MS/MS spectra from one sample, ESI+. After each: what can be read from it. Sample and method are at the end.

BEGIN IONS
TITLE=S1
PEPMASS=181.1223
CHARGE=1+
181.1224 100 C11H17O2+ (precursor)
135.1169 31 C10H15+ loss of CH2O2
163.1119 21 C11H15O+ loss of H2O
107.0856 14 C8H11+ loss of C3H6O2
121.1013 8 C9H13+ loss of C2H4O2
95.0856 8 C7H11+ loss of C4H6O2
145.1013 7 C11H13+ loss of 2 H2O
139.0755 6 C8H11O2+ loss of C3H6
93.0699 5 C7H9+ loss of C4H8O2
81.0701 3 C6H9+ loss of C5H8O2
END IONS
C11H16O2, seen as [M+H]+. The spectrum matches Dihydroactinidiolide, CC1(C)CCCC2(C)OC(=O)C=C12 (MSI level 2). Stereochemistry is not determined. It comes off at 4.3 min.

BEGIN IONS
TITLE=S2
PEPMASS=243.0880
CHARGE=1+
243.0878 100 C12H11N4O2+ (precursor)
172.0870 19 C10H10N3+ loss of C2HNO2
216.0771 18 C11H10N3O2+ loss of HCN
200.0820 4 C11H10N3O+ loss of HNCO
198.0661 3 C11H8N3O+ loss of CH3NO
218.0932 1
174.1024 1
190.0974 1
217.0807 1
173.0901 1
END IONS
Neutral formula C12H10N4O2 ([M+H]+); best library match lumichrome, SMILES Cc1cc2nc3nc(O)nc(O)c3nc2cc1C. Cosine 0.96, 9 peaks. It comes off at 3.2 min.

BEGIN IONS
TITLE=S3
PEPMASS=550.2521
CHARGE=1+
120.0808 100 C8H10N+
70.0655 27 C4H8N+
116.0707 22 C5H10NO2+
217.1194 7 C9H17N2O4+
235.1075 6 C12H15N2O3+
86.0968 6 C5H12N+
141.0655 5 C6H9N2O2+
435.1922 5
420.6714 5
200.0868 5
END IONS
C25H36N5O9+; most likely C25H35N5O9 as [M+H]+. No structure assigned. Estimated probability 0.95. It comes off at 2.5 min.

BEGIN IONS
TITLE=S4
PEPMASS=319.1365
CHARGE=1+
227.0895 100 C9H16NaO5+ loss of C3H8O3
319.1367 59 C12H24NaO8+ (precursor)
115.0368 11 C3H8NaO3+
228.0923 4
END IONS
C12H24NaO8+; most likely C12H24O8 as [M+Na]+. No structure assigned. Estimated probability 0.93. It comes off at 0.5 min.

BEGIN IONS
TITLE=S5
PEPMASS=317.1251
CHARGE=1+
299.1136 100 C15H15N4O3+ loss of H2O
228.1136 28 C13H14N3O+ loss of C2H3NO3
214.0984 14 C12H12N3O+ loss of C3H5NO3
285.0977 13 C14H13N4O3+ loss of CH4O
274.1187 12 C14H16N3O3+ loss of HNCO
300.1178 7
198.1029 4 C12H12N3+ loss of C3H5NO4
196.0888 4
61.9505 3
END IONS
C15H17N4O4+; most likely C15H16N4O4 as [M+H]+. No structure assigned. Estimated probability 0.96. It comes off at 2.9 min.

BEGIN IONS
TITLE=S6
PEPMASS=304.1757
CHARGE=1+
304.1755 100 C14H26NO6+ (precursor)
85.0286 97 C4H5O2+
125.0598 58 C7H9O2+ loss of C7H17NO4
143.0704 38 C7H11O3+ loss of C7H15NO3
245.1030 27 C11H17O6+ loss of C3H9N
60.0812 25 C3H10N+
161.0809 24 C7H13O4+ loss of C7H13NO2
227.0923 22 C11H15O5+ loss of C3H11NO
97.0650 11 C6H9O+
115.0748 6 C6H11O2+ loss of C8H15NO4
END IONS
Lipid: CAR 7:1;O2 (C14H25NO6, [M+H]+). The places of the oxygens and of any double bond are not determined. It comes off at 0.8 min.

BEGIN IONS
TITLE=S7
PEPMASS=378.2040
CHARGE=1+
70.0655 100 C4H8N+
231.1344 50 C10H19N2O4+ loss of C9H9NO
120.0810 29 C8H10N+
217.1339 17 C13H17N2O+ loss of C6H11NO4
245.1295 12 C14H17N2O2+ loss of C5H11NO3
134.0814 12 C5H12NO3+
213.1234 9 C10H17N2O3+ loss of C9H11NO2
291.1352 8 C15H19N2O4+ loss of C4H9NO
84.0812 3
116.0705 3
END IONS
C19H28N3O5+; most likely C19H27N3O5 as [M+H]+. No structure assigned. Estimated probability 0.99. It comes off at 2.6 min.

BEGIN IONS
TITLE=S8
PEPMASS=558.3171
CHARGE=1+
104.1071 100 C5H14NO+
499.2445 34 C23H41NaO8P+ loss of C3H9N
146.9820 20 C2H5NaO4P+
86.0966 18 C5H12N+
375.2518 14 C21H36NaO4+ loss of C5H14NO4P
500.2469 3
67.0549 2
END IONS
C26H50NNaO8P+; most likely C26H50NO8P as [M+Na]+. No structure assigned. Estimated probability 0.98. It comes off at 5.0 min.

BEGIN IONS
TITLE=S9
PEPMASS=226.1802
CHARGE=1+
226.1805 100 C13H24NO2+ (precursor)
180.1750 87 C12H22N+ loss of CH2O2
163.1485 42 C12H19+ loss of CH5NO2
81.0701 41 C6H9+ loss of C7H15NO2
83.0858 37 C6H11+ loss of C7H13NO2
95.0856 29 C7H11+ loss of C6H13NO2
97.1013 26 C7H13+ loss of C6H11NO2
107.0856 25 C8H11+ loss of C5H13NO2
121.1014 23 C9H13+ loss of C4H11NO2
100.0758 17 C5H10NO+ loss of C8H14O
END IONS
The ion is C13H24NO2+. Estimated probability 1.00. It comes off at 4.3 min.
Possible structures (probability): 13-amino-13-oxotridecanoic acid, NC(=O)CCCCCCCCCCCC(=O)O as [M+H-H2O]+ (in silico) 9%; azacyclotetradecane-2,14-dione, O=C1CCCCCCCCCCCC(=O)N1 as [M+H]+ 3%; 12-(methylamino)-12-oxododecanoic acid, CNC(=O)CCCCCCCCCCC(=O)O as [M+H-H2O]+ 3%; something else 85%

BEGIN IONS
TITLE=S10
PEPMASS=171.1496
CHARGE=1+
171.1494 100 C9H19N2O+ (precursor)
89.0711 89 C3H9N2O+ loss of C6H10
72.0447 71 C3H6NO+ loss of C6H13N
83.0857 18 C6H11+ loss of C3H8N2O
148.9773 15
55.0547 4 C4H7+ loss of C5H12N2O
130.9663 3
107.9506 2
END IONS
C9H19N2O+; most likely C9H18N2O as [M+H]+. No structure assigned. Estimated probability 0.90. It comes off at 1.1 min.
Possible structures for C9H18N2O [M+H]+ (probability): 3-Cyclohexyl-1,1-dimethylurea, CN(C)C(=O)NC1CCCCC1 28%; something else 72%

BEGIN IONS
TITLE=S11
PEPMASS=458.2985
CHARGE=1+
86.0966 100 C5H12N+
72.0811 88 C4H10N+
199.1807 52 C11H23N2O+
227.1759 43 C12H23N2O2+
232.1300 27 C9H18N3O4+
70.0656 25 C4H8N+
157.0979 14 C7H13N2O2+
249.7324 8
369.4298 7
383.6545 7
END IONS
C21H40N5O6+; most likely C21H39N5O6 as [M+H]+. No structure assigned. Estimated probability 0.94. It comes off at 2.2 min.

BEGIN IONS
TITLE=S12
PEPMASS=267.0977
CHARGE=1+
120.0809 100 C8H10N+ loss of C4H5NO5
120.0446 84 C7H6NO+ (piece *C(=O)c1ccc(N)cc1)
136.0616 11 C4H10NO4+ loss of C8H5NO
176.0160 6
84.0809 3
END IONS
C12H14N2O5, seen as [M+H]+; assigned to Aminobenzoyl-glutamate, Nc1ccc(C(=O)NC(CCC(=O)O)C(=O)O)cc1. Estimated probability 0.96. It comes off at 0.5 min.
Possible structures for C12H14N2O5 [M+H]+ (probability): Aminobenzoyl-glutamate, Nc1ccc(C(=O)NC(CCC(=O)O)C(=O)O)cc1 96%; something else 4%

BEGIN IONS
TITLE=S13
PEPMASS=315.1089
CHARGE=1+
315.1085 100 C15H15N4O4+ (precursor)
258.0872 47 C13H12N3O3+ loss of C2H3NO
159.0918 37 C10H11N2+ loss of C5H4N2O4
283.0826 34 C14H11N4O3+ loss of CH4O
184.0872 34 C11H10N3+ loss of C4H5NO4
214.0976 10 C12H12N3O+ loss of C3H3NO3
272.1033 9 C14H14N3O3+ loss of HNCO
216.1137 9 C12H14N3O+ loss of C3HNO3
259.0907 2
289.7011 1
END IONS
C15H15N4O4+; most likely C15H14N4O4 as [M+H]+. No structure assigned. Estimated probability 0.97. It comes off at 3.1 min.

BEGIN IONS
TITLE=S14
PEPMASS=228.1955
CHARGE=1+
95.0856 100 C7H11+ loss of C6H15NO2
109.1013 59 C8H13+ loss of C5H13NO2
175.1484 49 C13H19+ loss of 2 H2O + NH3
83.0857 37 C6H11+ loss of C7H15NO2
81.0701 36 C6H9+ loss of C7H17NO2
67.0546 31 C5H7+ loss of C8H19NO2
97.1013 23 C7H13+ loss of C6H13NO2
210.1855 23 C13H24NO+ loss of H2O
55.0548 19 C4H7+ loss of C9H19NO2
133.1014 18 C10H13+ loss of C3H13NO2
END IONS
The ion is C13H26NO2+. Class: Fatty Acyls. Estimated probability 1.00. It comes off at 4.7 min.

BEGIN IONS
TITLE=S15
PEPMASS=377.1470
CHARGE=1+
243.0880 100 C12H11N4O2+ (piece *n1c2nc(=O)[nH]c(=O)c-2nc2cc(C)c(C)cc21)
377.1462 77 C17H21N4O6+ (precursor)
69.0339 11 C4H5O+
57.0340 8 C3H5O+
99.0441 7 C5H7O2+
172.0869 7 C10H10N3+
244.0921 6
216.0773 5 C11H10N3O2+ loss of C6H11NO4
71.0494 4 C4H7O+
359.1362 4 C17H19N4O5+ loss of H2O
END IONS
C17H20N4O6, seen as [M+H]+. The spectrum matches Riboflavin, Cc1cc2nc3c(=O)[nH]c(=O)nc-3n(CC(O)C(O)C(O)CO)c2cc1C (MSI level 2). It comes off at 2.5 min.

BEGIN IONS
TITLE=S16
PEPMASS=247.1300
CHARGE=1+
70.0655 100 C4H8N+ loss of C6H11NO5
72.0812 62 C4H10N+ loss of C6H9NO5
118.0863 31 C5H12NO2+ loss of C5H7NO3
84.0447 25 C4H6NO+ loss of C6H13NO4
100.0757 22 C5H10NO+ loss of C5H9NO4
84.0809 16 C5H10N+ loss of C5H9NO5
150.0559 8 C8H8NO2+ loss of C2H11NO3
130.0503 7 C5H8NO3+ loss of C5H11NO2
230.1034 7 C10H16NO5+ loss of NH3
130.0863 7 C6H12NO2+ loss of C4H7NO3
END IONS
C10H19N2O5+; most likely C10H18N2O5 as [M+H]+. No structure assigned. Estimated probability 0.95. It comes off at 0.5 min.
Possible structures for C10H18N2O5 [M+H]+ (probability): gamma-glutamylvaline, CC(C)C(NC(=O)CCC(N)C(=O)O)C(=O)O 47%; H-glu-val-oh, CC(C)C(NC(=O)C(N)CCC(=O)O)C(=O)O 6%; 2-amino-5-[[(1S)-1-carboxybutyl]amino]-5-oxopentanoic acid, CCCC(NC(=O)CCC(N)C(=O)O)C(=O)O 5%; something else 42%

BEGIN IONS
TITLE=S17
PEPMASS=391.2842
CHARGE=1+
355.2638 100 C24H35O2+ loss of 2 H2O
159.1169 53 C12H15+
373.2743 41 C24H37O3+ loss of H2O
105.0699 24 C8H9+
337.2526 20 C24H33O+ loss of 3 H2O
133.1013 17 C10H13+
161.1325 15 C12H17+
145.1010 15 C11H13+
199.1479 14 C15H19+ loss of C9H20O4
173.1327 13 C13H17+
END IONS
C24H39O4+; most likely C24H38O4 as [M+H]+. No structure assigned. Class: Steroids and steroid derivatives. Estimated probability 0.81. It comes off at 4.7 min.
Possible structures for C24H38O4 [M+H]+ (probability): CC(CCC(=O)O)C1CCC2C3CC(=O)C4CC(O)CCC4(C)C3CCC12C 9%; 3beta,7beta-Dihydroxychol-5-en-24-oic Acid, CC(CCC(=O)O)C1CCC2C3C(O)C=C4CC(O)CCC4(C)C3CCC12C 5%; something else 86%

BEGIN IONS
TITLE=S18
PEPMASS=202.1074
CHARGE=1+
202.1078 100 C9H16NO4+ (precursor)
142.0867 42 C7H12NO2+ loss of C2H4O2
184.0972 34 C9H14NO3+ loss of H2O
124.0760 32 C7H10NO+ loss of C2H6O3
116.0344 30 C4H6NO3+ loss of C5H10O
98.0239 26 C4H4NO2+ loss of C5H12O2
86.0967 25 C5H12N+ loss of C4H4O4
73.0288 20 C3H5O2+ loss of C6H11NO2
72.0447 14 C3H6NO+ loss of C6H10O3
100.0393 12 C4H6NO2+ loss of C5H10O2
END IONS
The ion is C9H16NO4+. Estimated probability 1.00. It comes off at 0.5 min.

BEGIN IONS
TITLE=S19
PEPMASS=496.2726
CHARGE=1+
335.2372 100 C24H31O+ loss of C2H11NO5S
126.0220 54 C2H8NO3S+
317.2266 43 C24H29+ loss of C2H13NO6S
227.1434 32 C16H19O+
235.1487 28 C18H19+
353.2475 25 C24H33O2+ loss of C2H9NO4S
199.1485 24 C15H19+
478.2638 20 C26H40NO5S+ loss of H2O
460.2521 20 C26H38NO4S+ loss of 2 H2O
253.1589 17 C18H21O+
END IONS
The ion is C26H42NO6S+. Class: Steroids and steroid derivatives. Estimated probability 1.00. It comes off at 3.9 min.

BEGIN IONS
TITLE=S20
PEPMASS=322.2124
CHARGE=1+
177.0548 100 C10H9O3+ loss of C7H19N3
234.1129 100 C13H16NO3+ loss of C4H12N2
72.0812 55 C4H10N+
322.2124 40 C17H28N3O3+ (precursor)
305.1867 39 C17H25N2O3+ loss of NH3
145.0282 18
70.0655 12
251.1387 9 C13H19N2O3+ loss of C4H9N
235.1164 5
84.0810 5
END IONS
Level 3: related to the [M+H]+ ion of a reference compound, NCCCCNCCCNC(=O)C=Cc1ccccc1, with +CH2O2 (+46.0055 Da). That gives C17H27N3O3 ([M+H]+). The link is tentative. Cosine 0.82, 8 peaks. It comes off at 0.5 min.

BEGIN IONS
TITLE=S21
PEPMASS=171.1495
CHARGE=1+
171.1494 100 C9H19N2O+ (precursor)
89.0710 91 C3H9N2O+ loss of C6H10
72.0447 55 C3H6NO+ loss of C6H13N
83.0857 17 C6H11+ loss of C3H8N2O
148.9772 10
55.0547 7 C4H7+ loss of C5H12N2O
130.9662 3
125.9602 3
93.0579 2
166.0088 2
END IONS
C9H19N2O+; most likely C9H18N2O as [M+H]+. No structure assigned. Estimated probability 0.90. It comes off at 1.6 min.
Possible structures for C9H18N2O [M+H]+ (probability): 3-Cyclohexyl-1,1-dimethylurea, CN(C)C(=O)NC1CCCCC1 28%; something else 72%

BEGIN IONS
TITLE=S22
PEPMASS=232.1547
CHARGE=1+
85.0286 100 C4H5O2+ loss of C7H17NO2
86.0966 43 C5H12N+ loss of C6H10O4
232.1544 24 C11H22NO4+ (precursor)
173.0807 10 C8H13O4+ loss of C3H9N
60.0812 9 C3H10N+ loss of C8H12O4
99.0443 4 C5H7O2+ loss of C6H15NO2
107.0493 4
144.1011 2
END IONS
CAR 4:0, C11H21NO4, [M+H]+; acylcarnitine by its class-specific fragments. Branching and the place of the chain on the backbone are not determined. It comes off at 0.6 min.

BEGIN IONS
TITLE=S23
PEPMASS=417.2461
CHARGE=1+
86.0966 100 C5H12N+
417.2459 80 C17H33N6O6+ (precursor)
175.1194 39 C6H15N4O2+
70.0655 17 C4H8N+
158.0927 16 C6H12N3O2+
156.1135 12 C7H14N3O+
271.1767 10 C12H23N4O3+ loss of C5H10N2O3
116.0706 9 C5H10NO2+
399.2339 7 C17H31N6O5+ loss of H2O
197.1285 6 C10H17N2O2+
END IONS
C17H33N6O6+; most likely C17H32N6O6 as [M+H]+. No structure assigned. Estimated probability 0.98. It comes off at 0.6 min.

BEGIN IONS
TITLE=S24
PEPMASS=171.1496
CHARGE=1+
89.0710 100 C3H9N2O+ loss of C6H10
171.1495 99 C9H19N2O+ (precursor)
72.0447 78 C3H6NO+ loss of C6H13N
83.0855 12 C6H11+ loss of C3H8N2O
148.9772 8
55.0547 4 C4H7+ loss of C5H12N2O
130.9664 3
92.0496 3
88.0758 2
END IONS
C9H19N2O+; most likely C9H18N2O as [M+H]+. No structure assigned. Estimated probability 0.90. It comes off at 2.1 min.
Possible structures for C9H18N2O [M+H]+ (probability): 3-Cyclohexyl-1,1-dimethylurea, CN(C)C(=O)NC1CCCCC1 28%; something else 72%

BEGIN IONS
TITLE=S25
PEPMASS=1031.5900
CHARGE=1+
126.0220 100 C2H8NO3S+
480.2786 34 C26H42NO5S+
462.2676 30 C26H40NO4S+
337.2519 19
631.2364 6 C28H43N2O10S2+
70.0656 6 C4H8N+
355.2650 6 C24H35O2+
161.1320 5 C12H17+
141.1410 5
241.9562 4
END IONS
The ion is C52H91N2O14S2+. Estimated probability 0.99. It comes off at 3.9 min.
Possible structures for C26H45NO7S [2M+H]+ (probability): taurohyocholic acid, CC(CCC(=O)NCCS(=O)(=O)O)C1CCC2C3C(O)C(O)C4CC(O)CCC4(C)C3CCC12C 30%; something else 70%

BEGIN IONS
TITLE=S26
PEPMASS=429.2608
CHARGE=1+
429.2619 100 C24H38NaO5+ (precursor)
85.0285 20 C4H5O2+
287.2222 8 C16H31O4+ loss of C8H7NaO
255.7434 2
415.8651 2
67.9468 2
362.9510 2
259.0400 2
119.1440 2
END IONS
The ion is C24H38NaO5+. Another ion of the same compound would help confirm this. Estimated probability 0.95. It comes off at 4.9 min.

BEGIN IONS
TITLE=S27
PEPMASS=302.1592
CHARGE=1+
85.0286 100 C4H5O2+
302.1602 91 C14H24NO6+ (precursor)
102.0913 51 C5H12NO+
113.0599 48 C6H9O2+ loss of C8H15NO4
70.0655 25 C4H8N+
197.0811 24 C10H13O4+ loss of C4H11NO2
243.0867 22 C11H15O6+ loss of C3H9N
60.0812 22 C3H10N+
71.0495 19 C4H7O+
225.0766 18 C11H13O5+ loss of C3H11NO
END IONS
Lipid: CAR 7:2;O2 (C14H23NO6, [M+H]+). It comes off at 0.6 min.

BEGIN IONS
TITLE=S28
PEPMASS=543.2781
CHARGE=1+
70.0656 100 C4H8N+
169.1337 76 C9H17N2O+
197.1281 51 C10H17N2O2+
329.1831 39 C14H25N4O5+
72.0811 30 C4H10N+
136.0618 27 C5H6N5+
312.1569 12
133.0608 12 C4H9N2O3+
273.1057 7
330.9676 6
END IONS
C23H39N6O9+; most likely C23H38N6O9 as [M+H]+. No structure assigned. Class: Polypeptides. Estimated probability 0.98. It comes off at 0.7 min.
Possible structures for C23H38N6O9 [M+H]+ (probability): CC(C)C(N)C(=O)NC(CC(=O)O)C(=O)N1CCCC1C(=O)NC(C(=O)NC(CC(N)=O)C(=O)O)C(C)C (in silico) 20%; something else 80%

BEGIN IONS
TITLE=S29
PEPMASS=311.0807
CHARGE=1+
311.0806 100 C12H15N4O4S+ (precursor)
156.0769 94 C6H10N3O2+ loss of C6H5NO2S
156.0115 74 C6H6NO2S+ loss of C6H9N3O2
108.0444 43 C6H6NO+
245.1034 20 C12H13N4O2+ loss of H2O2S
218.0232 14 C6H8N3O4S+ loss of C6H7N
68.0498 8
155.0690 6
92.0495 6 C6H6N+
173.0584 4
END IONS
Neutral formula C12H14N4O4S ([M+H]+); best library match Sulfadimethoxine, SMILES COc1cc(NS(=O)(=O)c2ccc(N)cc2)nc(OC)n1. Could also be Sulfadoxine (COc1ncnc(NS(=O)(=O)c2ccc(N)cc2)c1OC). It comes off at 3.6 min.

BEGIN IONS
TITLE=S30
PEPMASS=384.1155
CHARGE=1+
252.0730 100 C9H10N5O4+ (piece *n1cnc2c(NC(CC(=O)O)C(=O)O)ncnc21)
384.1156 12 C14H18N5O8+ (precursor)
234.0628 10 C9H8N5O3+ loss of C5H10O5
136.0619 10 C5H6N5+ protonated adenine
162.0780 9 C7H8N5+
185.0983 7
206.0679 7 C8H8N5O2+ loss of C6H10O6
186.1009 6
188.0567 6 C8H6N5O+ loss of C6H12O7
187.0946 5
END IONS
S-N6-succinyladenosine, C14H17N5O8, [M+H]+, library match (level 2). SMILES O=C(O)CC(Nc1ncnc2c1ncn2C1OC(CO)C(O)C1O)C(=O)O No standard was run, so an isomer is possible. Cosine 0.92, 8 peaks. It comes off at 0.6 min.

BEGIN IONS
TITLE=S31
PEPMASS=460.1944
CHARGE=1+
313.1407 100
180.0883 41 C7H10N5O+ (piece *C1CNc2nc(N)[nH]c(=O)c2N1C)
331.1518 27 C15H19N6O3+ loss of C5H7NO3
194.1039 22 C8H12N5O+ (piece *CC1CNc2nc(N)[nH]c(=O)c2N1C)
314.1440 8
166.0732 3
332.1557 3
179.0810 3
70.0656 3
181.0917 3
END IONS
C20H25N7O6, seen as [M+H]+; assigned to 5-methyltetrahydrofolic acid, CN1c2c(nc(N)[nH]c2=O)NCC1CNc1ccc(C(=O)NC(CCC(=O)O)C(=O)O)cc1. Estimated probability 0.95. It comes off at 0.6 min.
Possible structures for C20H25N7O6 [M+H]+ (probability): 5-methyltetrahydrofolic acid, CN1c2c(nc(N)[nH]c2=O)NCC1CNc1ccc(C(=O)NC(CCC(=O)O)C(=O)O)cc1 95%; something else 5%

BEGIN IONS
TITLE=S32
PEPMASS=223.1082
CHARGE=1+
120.0810 100 C8H10N+ loss of C3H5NO3
166.0860 37 C9H12NO2+ loss of C2H3NO
177.1030 14 C10H13N2O+ loss of CH2O2
175.1629 4
119.0492 3
56.0811 3
END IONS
[M+H]+ of C11H14N2O3: Glycyl-phenylalanine, NCC(=O)NC(Cc1ccccc1)C(=O)O, or an isomer much like it. Estimated probability 0.93. It comes off at 0.7 min.
Possible structures for C11H14N2O3 [M+H]+ (probability): Glycyl-phenylalanine, NCC(=O)NC(Cc1ccccc1)C(=O)O 93%; something else 7%

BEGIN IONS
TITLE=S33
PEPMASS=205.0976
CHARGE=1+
188.0709 100 C11H10NO2+ loss of NH3
146.0602 96 C9H8NO+ loss of C2H5NO
144.0811 18 C10H10N+ loss of CH3NO2
118.0651 11 C8H8N+ loss of C3H5NO2
138.0551 10
159.0919 5 C10H11N2+ loss of CH2O2
132.0810 5 C9H10N+ loss of C2H3NO2
144.0656 4
189.0747 4
130.0645 3 C9H8N+ loss of C2H5NO2
END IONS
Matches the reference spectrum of Tryptophan. Formula C11H12N2O2, ion [M+H]+, structure NC(Cc1c[nH]c2ccccc12)C(=O)O. Alternative with the same formula: O=C(O)CNCc1c[nH]c2ccccc12. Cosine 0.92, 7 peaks. It comes off at 0.8 min.

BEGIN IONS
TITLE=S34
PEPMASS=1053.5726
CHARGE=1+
148.0039 100
538.2827 34
395.2563 22
413.2667 20
484.2498 18
520.2725 16
502.2577 16
129.1022 13 C6H13N2O+
120.0809 12 C8H10N+
84.0809 12 C5H10N+
END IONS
The ion is C52H90N2NaO14S2+. Estimated probability 1.00. It comes off at 4.2 min.
Possible structures for C26H45NO7S [2M+Na]+ (probability): Taurocholic acid, CC(CCC(=O)NCCS(=O)(=O)O)C1CCC2C3C(O)CC4CC(O)CCC4(C)C3CC(O)C12C 30%; taurohyocholic acid, CC(CCC(=O)NCCS(=O)(=O)O)C1CCC2C3C(O)C(O)C4CC(O)CCC4(C)C3CCC12C 6%; CC(CCC(=O)NCCS(=O)(=O)O)C1CCC2C3(O)CCC4CC(O)CCC4(C)C3CC(O)C12C 3%; something else 61%

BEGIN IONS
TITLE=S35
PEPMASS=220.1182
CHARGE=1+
90.0551 100 C3H8NO2+ loss of C6H10O3
202.1076 32 C9H16NO4+ loss of H2O
220.1183 26 C9H18NO5+ (precursor)
184.0970 24 C9H14NO3+ loss of 2 H2O
116.0344 19 C4H6NO3+ (piece *C(=O)NCCC(=O)O)
124.0759 11 C7H10NO+ loss of C2H8O4
72.0447 10 C3H6NO+ loss of C6H12O4
85.0649 9 C5H9O+ loss of C4H9NO4
103.0755 9 C5H11O2+ (piece *C(O)C(C)(C)CO)
142.0865 8 C7H12NO2+ loss of C2H6O3
END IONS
Neutral formula C9H17NO5 ([M+H]+); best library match pantothenic acid, SMILES CC(C)(CO)C(O)C(=O)NCCC(=O)O. Isomers are not excluded. It comes off at 0.5 min.

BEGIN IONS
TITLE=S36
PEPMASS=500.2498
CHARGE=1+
151.0756 100 C9H11O2+
289.1801 52 C18H25O3+
191.1068 46 C12H15O2+
271.1700 17 C18H23O2+
141.0180 16 C6H5O4+
175.0754 16 C11H11O2+
163.0760 7 C10H11O2+
307.1885 6
294.7375 5
309.7821 5
END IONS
C24H38NO10+; most likely C24H34O10 as [M+NH4]+. No structure assigned. Estimated probability 0.96. It comes off at 4.3 min.

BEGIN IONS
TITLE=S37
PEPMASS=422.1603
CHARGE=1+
97.0649 100 C6H9O+
162.0223 44 C5H8NO3S+
258.0791 37 C11H16NO4S+ loss of C5H12N2O4
190.0899 34 C8H16NO2S+
129.1021 15 C6H13N2O+
276.0905 14 C11H18NO5S+ loss of C5H10N2O3
84.0446 13 C4H6NO+
144.0116 13 C5H6NO2S+
116.0166 12 C4H6NOS+
172.0791 10 C8H14NOS+
END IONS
C16H28N3O8S+; most likely C16H27N3O8S as [M+H]+. No structure assigned. Class: Carboxylic acids and derivatives. Estimated probability 0.91. It comes off at 2.1 min.
Possible structures for C16H27N3O8S [M+H]+ (probability): CCCC(CC(=O)O)SCC(NC(=O)CCC(N)C(=O)O)C(=O)NCC(=O)O (in silico) 11%; CCC(O)C(CC=O)SCC(NC(=O)CCC(N)C(=O)O)C(=O)NCC(=O)O (in silico) 3%; something else 86%

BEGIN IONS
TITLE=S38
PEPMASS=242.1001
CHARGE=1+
242.1002 100 C9H17NNaO5+ (precursor)
112.0370 10 C3H7NNaO2+ loss of C6H10O3
224.0898 10 C9H15NNaO4+ loss of H2O
153.0525 9 C6H10NaO3+ loss of C3H7NO2
83.0606 6
181.0469 3
196.1451 2
84.0445 2
86.0965 1
194.0789 1 C8H13NNaO3+ loss of CH4O2
END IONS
C9H17NO5, [M+Na]+: pantothenic acid or an isomer (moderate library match). CC(C)(CO)C(O)C(=O)NCCC(=O)O. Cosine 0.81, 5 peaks. It comes off at 0.5 min.

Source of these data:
Organism or sample type: Mus musculus
Instrument: Q Exactive
Study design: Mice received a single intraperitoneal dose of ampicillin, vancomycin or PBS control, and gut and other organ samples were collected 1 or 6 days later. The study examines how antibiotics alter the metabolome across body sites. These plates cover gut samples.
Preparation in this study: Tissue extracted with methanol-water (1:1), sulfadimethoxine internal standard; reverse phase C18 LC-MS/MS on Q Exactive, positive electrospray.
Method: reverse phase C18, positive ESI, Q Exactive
Extract: methanol-water (1:1)
Study: ABX 3D Mouse Plates 1-16
MassIVE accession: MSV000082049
